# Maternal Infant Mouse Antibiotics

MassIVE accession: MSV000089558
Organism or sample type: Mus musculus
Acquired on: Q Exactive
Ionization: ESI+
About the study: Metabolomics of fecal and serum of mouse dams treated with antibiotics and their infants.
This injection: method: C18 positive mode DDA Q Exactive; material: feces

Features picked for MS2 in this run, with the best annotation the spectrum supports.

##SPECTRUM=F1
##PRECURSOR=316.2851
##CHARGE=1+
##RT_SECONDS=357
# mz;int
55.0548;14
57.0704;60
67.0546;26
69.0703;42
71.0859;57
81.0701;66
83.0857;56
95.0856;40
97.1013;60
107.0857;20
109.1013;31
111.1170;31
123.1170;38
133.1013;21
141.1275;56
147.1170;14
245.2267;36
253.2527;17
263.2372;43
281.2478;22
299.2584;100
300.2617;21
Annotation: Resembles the [M+NH4]+ spectrum of Neodihydroprotolichesterinic acid (CC1C(=O)OC(CCCCCCCCCC(C)(C)C)C1C(=O)O, m/z 344.2795); the precursor differs by -CO. Ion C18H38NO3+, neutral C18H34O3. Treat the relationship as a lead only.
Peaks: 55.0548 = C4H7+ | 57.0704 = C4H9+ | 67.0546 = C5H7+ | 69.0703 = C5H9+ | 71.0859 = C5H11+ | 81.0701 = C6H9+ | 83.0857 = C6H11+ | 95.0856 = C7H11+ | 97.1013 = C7H13+ | 107.0857 = C8H11+ | 109.1013 = C8H13+ | 111.1170 = C8H15+ | 123.1170 = C9H15+ | 147.1170 = C11H15+ | 245.2267 = C18H29+ (H9NO3 lost) | 253.2527 = C17H33O+ (CH5NO2 lost) | 263.2372 = C18H31O+ (2 H2O + NH3 lost) | 281.2478 = C18H33O2+ (H2O + NH3 lost) | 299.2584 = C18H35O3+ (NH3 lost)

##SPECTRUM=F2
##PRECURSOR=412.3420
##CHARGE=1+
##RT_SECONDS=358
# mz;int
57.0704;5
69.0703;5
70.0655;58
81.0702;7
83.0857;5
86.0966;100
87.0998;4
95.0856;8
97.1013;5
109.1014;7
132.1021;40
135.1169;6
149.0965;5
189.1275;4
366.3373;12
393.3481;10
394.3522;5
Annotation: Level 3: related to FA 18:1 amide of leucine, with +O (+15.9949 Da). Likely C24H45NO4, observed as [M+H]+. The scaffold is a hypothesis.
Peaks: 81.0702 = C6H9+ | 83.0857 = C6H11+ | 86.0966 = C5H12N+ | 95.0856 = C7H11+ | 97.1013 = C7H13+ | 109.1014 = C8H13+ | 132.1021 = C6H14NO2+ | 149.0965 = C10H13O+ | 189.1275 = C13H17O+ | 366.3373 = C23H44NO2+ (CH2O2 lost)

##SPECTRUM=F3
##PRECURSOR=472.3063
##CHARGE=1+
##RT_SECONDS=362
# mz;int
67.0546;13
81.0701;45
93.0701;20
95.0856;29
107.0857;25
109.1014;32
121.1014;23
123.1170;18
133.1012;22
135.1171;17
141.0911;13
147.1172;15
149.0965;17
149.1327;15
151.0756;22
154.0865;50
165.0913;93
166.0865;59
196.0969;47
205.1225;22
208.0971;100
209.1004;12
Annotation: Composition C28H42NO5+; not identified further.
Peaks: 67.0546 = C5H7+ | 81.0701 = C6H9+ | 93.0701 = C7H9+ | 95.0856 = C7H11+ | 107.0857 = C8H11+ | 109.1014 = C8H13+ | 123.1170 = C9H15+ | 141.0911 = C8H13O2+ | 147.1172 = C11H15+ | 149.0965 = C10H13O+ | 149.1327 = C11H17+ | 151.0756 = C9H11O2+ | 154.0865 = C8H12NO2+ | 165.0913 = C10H13O2+ | 166.0865 = C9H12NO2+ | 196.0969 = C10H14NO3+ | 205.1225 = C13H17O2+ | 208.0971 = C11H14NO3+

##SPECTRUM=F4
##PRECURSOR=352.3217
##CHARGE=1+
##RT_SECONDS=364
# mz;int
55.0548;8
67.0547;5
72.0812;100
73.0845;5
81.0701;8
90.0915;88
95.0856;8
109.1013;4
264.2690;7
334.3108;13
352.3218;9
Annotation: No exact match. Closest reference: FA 18:2 amide of norvaline ([M+H]+ 380.3159), shifted by -27.9949 (-CO). Likely C22H41NO2, observed as [M+H]+. The scaffold is a hypothesis.
Peaks: 55.0548 = C4H7+ | 67.0547 = C5H7+ | 72.0812 = C4H10N+ | 81.0701 = C6H9+ | 90.0915 = C4H12NO+ | 95.0856 = C7H11+ | 109.1013 = C8H13+ | 334.3108 = C22H40NO+ (H2O lost) | 352.3218 = precursor

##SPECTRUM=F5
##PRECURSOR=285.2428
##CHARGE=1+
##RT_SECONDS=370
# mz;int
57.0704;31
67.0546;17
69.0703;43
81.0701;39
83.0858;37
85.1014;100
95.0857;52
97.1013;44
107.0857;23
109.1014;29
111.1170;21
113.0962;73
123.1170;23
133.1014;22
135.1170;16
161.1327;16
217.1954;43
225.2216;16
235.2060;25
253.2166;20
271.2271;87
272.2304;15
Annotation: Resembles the [M+H]+ spectrum of Methyl 12-hydroxyoctadecanoate (CCCCCCC(O)CCCCCCCCCCC(=O)OC, m/z 315.2894); the precursor differs by -C2H6. Formula C17H32O3, [M+H]+. The scaffold is a hypothesis.
Peaks: 57.0704 = C4H9+ | 67.0546 = C5H7+ | 69.0703 = C5H9+ | 81.0701 = C6H9+ | 83.0858 = C6H11+ | 85.1014 = C6H13+ | 95.0857 = C7H11+ | 97.1013 = C7H13+ | 107.0857 = C8H11+ | 109.1014 = C8H13+ | 111.1170 = C8H15+ | 123.1170 = C9H15+ | 217.1954 = C16H25+ (CH8O3 lost) | 235.2060 = C16H27O+ (CH6O2 lost)

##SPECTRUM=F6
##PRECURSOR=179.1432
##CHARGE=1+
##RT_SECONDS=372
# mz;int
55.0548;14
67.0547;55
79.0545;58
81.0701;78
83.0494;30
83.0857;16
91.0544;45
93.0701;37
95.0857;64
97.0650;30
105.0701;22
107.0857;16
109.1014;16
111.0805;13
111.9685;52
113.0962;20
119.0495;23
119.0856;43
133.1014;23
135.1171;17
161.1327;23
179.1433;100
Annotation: Composition C12H19O+; not identified further.
Peaks: 55.0548 = C4H7+ | 67.0547 = C5H7+ | 79.0545 = C6H7+ | 81.0701 = C6H9+ (C6H10O lost) | 83.0494 = C5H7O+ (C7H12 lost) | 83.0857 = C6H11+ (C6H8O lost) | 91.0544 = C7H7+ (C5H12O lost) | 93.0701 = C7H9+ (C5H10O lost) | 95.0857 = C7H11+ (C5H8O lost) | 97.0650 = C6H9O+ (C6H10 lost) | 105.0701 = C8H9+ (C4H10O lost) | 107.0857 = C8H11+ (C4H8O lost) | 109.1014 = C8H13+ (C4H6O lost) | 111.0805 = C7H11O+ (C5H8 lost) | 113.0962 = C7H13O+ (C5H6 lost) | 119.0856 = C9H11+ (C3H8O lost) | 161.1327 = C12H17+ (H2O lost) | 179.1433 = precursor

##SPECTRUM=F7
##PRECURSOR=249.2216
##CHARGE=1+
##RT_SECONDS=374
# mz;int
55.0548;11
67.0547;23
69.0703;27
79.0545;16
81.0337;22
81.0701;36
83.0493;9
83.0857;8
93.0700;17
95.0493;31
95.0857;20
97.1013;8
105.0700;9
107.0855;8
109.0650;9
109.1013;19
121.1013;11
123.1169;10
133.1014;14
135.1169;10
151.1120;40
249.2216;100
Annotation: Composition C17H29O+; not identified further.
Peaks: 55.0548 = C4H7+ | 67.0547 = C5H7+ | 69.0703 = C5H9+ | 79.0545 = C6H7+ | 81.0337 = C5H5O+ | 81.0701 = C6H9+ | 83.0493 = C5H7O+ | 83.0857 = C6H11+ | 93.0700 = C7H9+ | 95.0493 = C6H7O+ | 95.0857 = C7H11+ | 97.1013 = C7H13+ | 105.0700 = C8H9+ | 107.0855 = C8H11+ | 109.0650 = C7H9O+ | 109.1013 = C8H13+ | 123.1169 = C9H15+ | 151.1120 = C10H15O+ (C7H14 lost) | 249.2216 = precursor

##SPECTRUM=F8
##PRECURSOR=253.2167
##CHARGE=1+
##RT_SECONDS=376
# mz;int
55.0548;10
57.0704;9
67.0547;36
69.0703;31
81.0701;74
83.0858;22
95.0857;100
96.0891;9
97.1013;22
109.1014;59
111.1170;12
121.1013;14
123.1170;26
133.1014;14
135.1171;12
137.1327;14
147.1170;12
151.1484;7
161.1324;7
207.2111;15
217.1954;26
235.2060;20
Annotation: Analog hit: FA 18:2;O | [M+H-H2O]+ | delta -26.0157 | -C2H2. Ion formula C16H29O2+. The link is tentative.
Peaks: 55.0548 = C4H7+ | 57.0704 = C4H9+ | 67.0547 = C5H7+ | 69.0703 = C5H9+ | 81.0701 = C6H9+ | 83.0858 = C6H11+ | 95.0857 = C7H11+ | 97.1013 = C7H13+ | 109.1014 = C8H13+ | 111.1170 = C8H15+ | 123.1170 = C9H15+ | 137.1327 = C10H17+ | 151.1484 = C11H19+ | 217.1954 = C16H25+ (2 H2O lost) | 235.2060 = C16H27O+ (H2O lost)

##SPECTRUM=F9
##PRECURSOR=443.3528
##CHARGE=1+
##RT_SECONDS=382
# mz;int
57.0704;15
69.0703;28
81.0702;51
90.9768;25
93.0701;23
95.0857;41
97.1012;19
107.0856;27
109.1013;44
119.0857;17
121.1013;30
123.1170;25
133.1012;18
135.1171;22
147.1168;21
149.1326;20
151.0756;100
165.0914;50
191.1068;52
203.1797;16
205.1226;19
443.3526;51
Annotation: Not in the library, but it fragments like 11-oxo-alpha-amyrin (CC1CCC2(C)CCC3(C)C(=CC(=O)C4C5(C)CCC(O)C(C)(C)C5CCC43C)C2C1C) offset by +1.9793 = +O -CH2. Ion C29H47O3+, neutral C29H46O3. The link is tentative.
Peaks: 57.0704 = C4H9+ | 69.0703 = C5H9+ | 81.0702 = C6H9+ | 93.0701 = C7H9+ | 95.0857 = C7H11+ | 107.0856 = C8H11+ | 109.1013 = C8H13+ | 119.0857 = C9H11+ | 123.1170 = C9H15+ | 147.1168 = C11H15+ | 149.1326 = C11H17+ | 151.0756 = C9H11O2+ | 165.0914 = C10H13O2+ | 443.3526 = precursor

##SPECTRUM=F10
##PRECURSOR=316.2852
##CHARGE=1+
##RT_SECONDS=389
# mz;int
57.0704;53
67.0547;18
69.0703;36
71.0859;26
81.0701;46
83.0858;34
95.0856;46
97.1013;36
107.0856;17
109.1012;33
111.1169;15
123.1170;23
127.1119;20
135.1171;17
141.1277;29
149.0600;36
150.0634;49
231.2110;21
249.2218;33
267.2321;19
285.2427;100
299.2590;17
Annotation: C18H38NO3+; most likely C18H34O3 as [M+NH4]+. No structure assigned. Likely class: Fatty Acyls.
Peaks: 57.0704 = C4H9+ | 67.0547 = C5H7+ | 69.0703 = C5H9+ | 71.0859 = C5H11+ | 81.0701 = C6H9+ | 83.0858 = C6H11+ | 95.0856 = C7H11+ | 97.1013 = C7H13+ | 107.0856 = C8H11+ | 109.1012 = C8H13+ | 111.1169 = C8H15+ | 123.1170 = C9H15+ | 127.1119 = C8H15O+ | 141.1277 = C9H17O+ | 231.2110 = C17H27+ (CH11NO3 lost) | 249.2218 = C17H29O+ (CH9NO2 lost) | 267.2321 = C17H31O2+ (CH7NO lost) | 285.2427 = C17H33O3+ (CH5N lost) | 299.2590 = C18H35O3+ (NH3 lost)

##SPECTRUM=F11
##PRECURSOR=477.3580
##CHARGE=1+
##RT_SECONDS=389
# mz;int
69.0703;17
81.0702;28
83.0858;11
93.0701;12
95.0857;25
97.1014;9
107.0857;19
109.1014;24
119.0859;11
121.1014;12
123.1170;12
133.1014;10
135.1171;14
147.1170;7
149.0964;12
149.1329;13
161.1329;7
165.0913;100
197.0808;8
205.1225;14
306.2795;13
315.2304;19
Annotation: Composition C29H49O5+; not identified further. Likely class: Prenol lipids.
Peaks: 69.0703 = C5H9+ | 81.0702 = C6H9+ | 83.0858 = C6H11+ | 93.0701 = C7H9+ | 95.0857 = C7H11+ | 97.1014 = C7H13+ | 107.0857 = C8H11+ | 109.1014 = C8H13+ | 119.0859 = C9H11+ | 123.1170 = C9H15+ | 147.1170 = C11H15+ | 149.0964 = C10H13O+ | 149.1329 = C11H17+ | 161.1329 = C12H17+ | 165.0913 = C10H13O2+ | 197.0808 = C10H13O4+ | 205.1225 = C13H17O2+

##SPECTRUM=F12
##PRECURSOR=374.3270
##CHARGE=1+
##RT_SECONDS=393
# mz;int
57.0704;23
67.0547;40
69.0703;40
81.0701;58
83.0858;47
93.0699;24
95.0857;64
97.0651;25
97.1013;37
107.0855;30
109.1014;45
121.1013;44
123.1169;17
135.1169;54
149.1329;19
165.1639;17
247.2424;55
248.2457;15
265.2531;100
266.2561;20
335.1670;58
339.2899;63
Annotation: Level 3: C21H40O4 | [M+NH4]+ | MG 18:1 or isomer.
Peaks: 81.0701 = C6H9+ | 83.0858 = C6H11+ | 93.0699 = C7H9+ | 95.0857 = C7H11+ | 97.0651 = C6H9O+ | 97.1013 = C7H13+ | 107.0855 = C8H11+ | 109.1014 = C8H13+ | 123.1169 = C9H15+ | 149.1329 = C11H17+ | 165.1639 = C12H21+ | 247.2424 = C18H31+ | 265.2531 = C18H33O+ | 339.2899 = C21H39O3+ (H2O + NH3 lost)

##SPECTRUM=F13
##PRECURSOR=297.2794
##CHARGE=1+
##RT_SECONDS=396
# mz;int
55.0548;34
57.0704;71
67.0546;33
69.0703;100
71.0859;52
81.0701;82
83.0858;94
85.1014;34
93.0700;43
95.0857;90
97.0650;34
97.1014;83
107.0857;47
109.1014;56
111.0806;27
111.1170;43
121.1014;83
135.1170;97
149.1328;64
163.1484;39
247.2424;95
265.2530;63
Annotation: Composition C19H37O2+; not identified further.
Peaks: 55.0548 = C4H7+ | 57.0704 = C4H9+ | 67.0546 = C5H7+ | 69.0703 = C5H9+ | 71.0859 = C5H11+ | 81.0701 = C6H9+ | 83.0858 = C6H11+ | 85.1014 = C6H13+ | 93.0700 = C7H9+ | 95.0857 = C7H11+ | 97.0650 = C6H9O+ | 97.1014 = C7H13+ | 107.0857 = C8H11+ | 109.1014 = C8H13+ | 111.0806 = C7H11O+ | 111.1170 = C8H15+ | 149.1328 = C11H17+ | 163.1484 = C12H19+ | 247.2424 = C18H31+ (CH6O2 lost) | 265.2530 = C18H33O+ (CH4O lost)

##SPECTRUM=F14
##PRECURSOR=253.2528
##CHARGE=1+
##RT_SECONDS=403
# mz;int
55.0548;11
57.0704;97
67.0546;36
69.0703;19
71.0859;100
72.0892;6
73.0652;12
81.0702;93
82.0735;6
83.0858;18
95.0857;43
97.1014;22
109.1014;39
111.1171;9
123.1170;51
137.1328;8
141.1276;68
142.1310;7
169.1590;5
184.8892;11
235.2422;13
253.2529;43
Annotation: Composition C17H33O+; not identified further. Likely class: Fatty Acyls.
Peaks: 55.0548 = C4H7+ | 57.0704 = C4H9+ | 67.0546 = C5H7+ | 69.0703 = C5H9+ | 71.0859 = C5H11+ | 73.0652 = C4H9O+ | 81.0702 = C6H9+ | 83.0858 = C6H11+ | 95.0857 = C7H11+ | 97.1014 = C7H13+ | 109.1014 = C8H13+ | 111.1171 = C8H15+ | 123.1170 = C9H15+ | 137.1328 = C10H17+ | 141.1276 = C9H17O+ | 169.1590 = C11H21O+ (C6H12 lost) | 235.2422 = C17H31+ (H2O lost) | 253.2529 = precursor

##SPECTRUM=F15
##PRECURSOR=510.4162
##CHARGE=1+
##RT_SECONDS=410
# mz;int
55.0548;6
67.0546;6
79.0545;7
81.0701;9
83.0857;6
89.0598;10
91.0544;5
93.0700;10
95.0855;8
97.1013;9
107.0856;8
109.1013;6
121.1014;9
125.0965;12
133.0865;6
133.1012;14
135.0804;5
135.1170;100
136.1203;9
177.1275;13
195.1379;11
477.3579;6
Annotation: Composition C30H56NO5+; not identified further.
Peaks: 55.0548 = C4H7+ | 67.0546 = C5H7+ | 79.0545 = C6H7+ | 81.0701 = C6H9+ | 83.0857 = C6H11+ | 91.0544 = C7H7+ | 93.0700 = C7H9+ | 95.0855 = C7H11+ | 97.1013 = C7H13+ | 107.0856 = C8H11+ | 109.1013 = C8H13+ | 125.0965 = C8H13O+ | 135.0804 = C9H11O+ | 177.1275 = C12H17O+ | 195.1379 = C12H19O2+

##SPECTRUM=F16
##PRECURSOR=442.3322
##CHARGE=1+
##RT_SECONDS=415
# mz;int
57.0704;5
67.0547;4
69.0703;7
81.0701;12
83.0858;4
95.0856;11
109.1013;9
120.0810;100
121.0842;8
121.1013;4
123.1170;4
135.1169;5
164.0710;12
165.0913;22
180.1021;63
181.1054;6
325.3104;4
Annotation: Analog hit: FA 18:2 amide of phenylalanine | [M+H]+ | delta +14.0157 | +CH2. Formula C28H43NO3, [M+H]+. The link is tentative.
Peaks: 57.0704 = C4H9+ | 67.0547 = C5H7+ | 69.0703 = C5H9+ | 81.0701 = C6H9+ | 83.0858 = C6H11+ | 95.0856 = C7H11+ | 109.1013 = C8H13+ | 120.0810 = C8H10N+ | 123.1170 = C9H15+ | 180.1021 = C10H14NO2+

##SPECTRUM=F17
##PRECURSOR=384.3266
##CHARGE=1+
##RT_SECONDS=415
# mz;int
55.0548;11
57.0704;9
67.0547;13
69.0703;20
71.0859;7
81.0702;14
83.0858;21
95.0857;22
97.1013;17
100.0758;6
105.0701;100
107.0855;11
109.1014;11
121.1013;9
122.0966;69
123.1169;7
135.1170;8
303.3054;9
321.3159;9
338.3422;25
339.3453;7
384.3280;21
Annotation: C26H41NO, [M+H]+: FA 18:2 amide of phenethylamine or an isomer (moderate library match).
Peaks: 81.0702 = C6H9+ | 83.0858 = C6H11+ | 95.0857 = C7H11+ | 97.1013 = C7H13+ | 105.0701 = C8H9+ | 107.0855 = C8H11+ | 109.1014 = C8H13+ | 122.0966 = C8H12N+ | 123.1169 = C9H15+ | 384.3280 = precursor

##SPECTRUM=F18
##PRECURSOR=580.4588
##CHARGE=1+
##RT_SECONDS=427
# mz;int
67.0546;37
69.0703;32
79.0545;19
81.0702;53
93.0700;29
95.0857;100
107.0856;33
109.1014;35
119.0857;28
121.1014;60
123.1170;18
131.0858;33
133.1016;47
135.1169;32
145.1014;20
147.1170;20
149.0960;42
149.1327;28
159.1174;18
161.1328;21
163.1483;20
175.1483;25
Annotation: C34H62NO6+ fits the precursor and fragments; [M+NH4]+ of C34H58O6. Structure not assigned.
Peaks: 67.0546 = C5H7+ | 69.0703 = C5H9+ | 79.0545 = C6H7+ | 81.0702 = C6H9+ | 93.0700 = C7H9+ | 95.0857 = C7H11+ | 107.0856 = C8H11+ | 109.1014 = C8H13+ | 119.0857 = C9H11+ | 123.1170 = C9H15+ | 131.0858 = C10H11+ | 145.1014 = C11H13+ | 147.1170 = C11H15+ | 149.0960 = C10H13O+ | 149.1327 = C11H17+ | 159.1174 = C12H15+ | 161.1328 = C12H17+ | 163.1483 = C12H19+ | 175.1483 = C13H19+

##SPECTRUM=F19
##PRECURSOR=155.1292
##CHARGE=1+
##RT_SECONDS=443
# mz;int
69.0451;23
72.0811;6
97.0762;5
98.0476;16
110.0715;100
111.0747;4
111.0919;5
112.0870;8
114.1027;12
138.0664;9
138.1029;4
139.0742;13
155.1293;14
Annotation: Composition C7H15N4+; not identified further.
Peaks: 69.0451 = C3H5N2+ (C4H10N2 lost) | 72.0811 = C4H10N+ (C3H5N3 lost) | 97.0762 = C5H9N2+ (C2H6N2 lost) | 110.0715 = C5H8N3+ (C2H7N lost) | 111.0919 = C6H11N2+ (CH4N2 lost) | 112.0870 = C5H10N3+ (C2H5N lost) | 114.1027 = C5H12N3+ (C2H3N lost) | 138.1029 = C7H12N3+ (NH3 lost) | 155.1293 = precursor

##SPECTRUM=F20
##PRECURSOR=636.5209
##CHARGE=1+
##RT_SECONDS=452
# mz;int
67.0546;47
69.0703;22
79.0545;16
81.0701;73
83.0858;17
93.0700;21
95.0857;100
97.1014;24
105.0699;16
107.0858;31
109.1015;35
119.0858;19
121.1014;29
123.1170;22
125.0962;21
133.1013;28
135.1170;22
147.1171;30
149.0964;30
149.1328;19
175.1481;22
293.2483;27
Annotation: C38H70NO6+; most likely C38H66O6 as [M+NH4]+. No structure assigned.
Peaks: 67.0546 = C5H7+ | 69.0703 = C5H9+ | 79.0545 = C6H7+ | 81.0701 = C6H9+ | 83.0858 = C6H11+ | 93.0700 = C7H9+ | 95.0857 = C7H11+ | 97.1014 = C7H13+ | 105.0699 = C8H9+ | 107.0858 = C8H11+ | 109.1015 = C8H13+ | 119.0858 = C9H11+ | 123.1170 = C9H15+ | 125.0962 = C8H13O+ | 147.1171 = C11H15+ | 149.0964 = C10H13O+ | 149.1328 = C11H17+ | 175.1481 = C13H19+ | 293.2483 = C19H33O2+

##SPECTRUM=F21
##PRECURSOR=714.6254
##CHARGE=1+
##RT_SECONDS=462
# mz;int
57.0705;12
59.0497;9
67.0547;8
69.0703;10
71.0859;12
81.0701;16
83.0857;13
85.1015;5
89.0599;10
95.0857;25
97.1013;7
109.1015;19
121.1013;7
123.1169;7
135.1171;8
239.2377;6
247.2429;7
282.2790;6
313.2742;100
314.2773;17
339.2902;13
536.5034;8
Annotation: Tentative composition C42H84NO7+.
Peaks: 57.0705 = C4H9+ | 59.0497 = C3H7O+ | 67.0547 = C5H7+ | 69.0703 = C5H9+ | 71.0859 = C5H11+ | 81.0701 = C6H9+ | 83.0857 = C6H11+ | 85.1015 = C6H13+ | 95.0857 = C7H11+ | 97.1013 = C7H13+ | 109.1015 = C8H13+ | 123.1169 = C9H15+ | 239.2377 = C16H31O+ | 247.2429 = C18H31+ | 282.2790 = C18H36NO+ | 313.2742 = C19H37O3+ | 339.2902 = C21H39O3+ | 536.5034 = C34H66NO3+

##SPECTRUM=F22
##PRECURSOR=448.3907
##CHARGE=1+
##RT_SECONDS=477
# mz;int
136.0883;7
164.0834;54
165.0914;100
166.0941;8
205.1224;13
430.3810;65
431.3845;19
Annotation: C27H50N3O2+ fits the precursor and fragments; [M+H]+ of C27H49N3O2. Structure not assigned.
Peaks: 164.0834 = C10H12O2+• | 165.0914 = C10H13O2+ | 205.1224 = C13H17O2+ | 430.3810 = C27H48N3O+ (H2O lost)

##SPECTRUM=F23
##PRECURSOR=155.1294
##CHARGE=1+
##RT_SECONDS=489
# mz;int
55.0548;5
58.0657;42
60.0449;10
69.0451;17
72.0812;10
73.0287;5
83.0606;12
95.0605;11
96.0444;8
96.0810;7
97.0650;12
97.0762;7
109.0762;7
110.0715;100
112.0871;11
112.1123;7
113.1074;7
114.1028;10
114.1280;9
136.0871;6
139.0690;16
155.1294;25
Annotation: Composition C7H15N4+; not identified further.
Peaks: 55.0548 = C4H7+ | 58.0657 = C3H8N+ (C4H7N3 lost) | 69.0451 = C3H5N2+ (C4H10N2 lost) | 72.0812 = C4H10N+ (C3H5N3 lost) | 83.0606 = C4H7N2+ (C3H8N2 lost) | 95.0605 = C5H7N2+ (C2H8N2 lost) | 96.0810 = C6H10N+ (CH5N3 lost) | 97.0762 = C5H9N2+ (C2H6N2 lost) | 109.0762 = C6H9N2+ (CH6N2 lost) | 110.0715 = C5H8N3+ (C2H7N lost) | 112.0871 = C5H10N3+ (C2H5N lost) | 113.1074 = C6H13N2+ (CH2N2 lost) | 114.1028 = C5H12N3+ (C2H3N lost) | 155.1294 = precursor
